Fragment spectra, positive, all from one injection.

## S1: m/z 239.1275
- >33%: 89.0600 [C4H9O2+], 133.0857 [C6H13O3+]
- 8-33%: 59.0497 [C3H7O+], 59.0610, 105.0337 [C7H5O+], 163.0749 [C10H11O2+], 213.7669
- <8%: 70.8840, 95.0855, 102.9672, 120.0615, 177.1114, 181.0262, 213.7817, 239.1255 [C13H19O4+ precursor]
Best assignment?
C13H19O4+; most likely C13H18O4 as [M+H]+. No structure assigned. Likely class: Benzene and substituted derivatives. Eluted at 1.0 min. Collision energy 30.

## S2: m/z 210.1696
- >33%: 59.0497 [C3H7O+]
- 8-33%: 57.0341 [C3H5O+], 87.0443 [C4H7O2+], 117.0911 [C6H13O2+], 168.0764
- <8%: 55.0765, 99.0807 [C6H11O+], 106.8866, 117.0785, 146.0296, 193.1336, 193.1436 [C9H21O4+]
Best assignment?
C9H24NO4+; most likely C9H20O4 as [M+NH4]+. No structure assigned. Likely class: Organooxygen compounds. Eluted at 1.0 min. Collision energy 30.
Possible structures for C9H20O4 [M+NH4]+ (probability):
  1-[2-(2-hydroxypropoxy)propoxy]propan-2-ol, CC(O)COCC(C)OCC(C)O, p=14%
  3-[3-(3-hydroxypropoxy)propoxy]propan-1-ol, OCCCOCCCOCCCO, p=12%
  2-[2-(2-hydroxypropoxy)propoxy]propan-1-ol, CC(O)COC(C)COC(C)CO, p=7%
  other, p=67%

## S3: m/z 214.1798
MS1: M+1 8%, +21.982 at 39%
- >33%: 95.0858 [C7H11+], 161.1322 [C12H17+], 191.0236, 211.8694, 211.8824
- 8-33%: 50.9841, 81.0703 [C6H9+], 97.0651 [C6H9O+], 109.1012 [C8H13+], 121.1011 [C9H13+], 133.1010 [C10H13+], 133.8952, 139.9061, 148.8112, 151.1477 [C11H19+], 160.0483, 179.1428 [C12H19O+]
Identity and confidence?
The ion is C12H24NO2+. Eluted at 1.0 min. Collision energy 30.
Possible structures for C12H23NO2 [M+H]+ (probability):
  2-[1-(1-amino-2-methylpropyl)cyclohexyl]acetic acid, CC(C)C(N)C1(CC(=O)O)CCCCC1, p=14%
  other, p=86%

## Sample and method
Acquired on: Thermo Q Exactive HF-X Orbitrap
Run type: pooled QC
Method: reversed phase C30, polarity switching
This injection: sample source: Plasma VLDL Fraction; sec fraction: QC Pool; material: Blood (plasma); chromatography: Reversed phase; Thermo Accucore C30 (150 x 2.1 mm, 2.6 µm)
Project: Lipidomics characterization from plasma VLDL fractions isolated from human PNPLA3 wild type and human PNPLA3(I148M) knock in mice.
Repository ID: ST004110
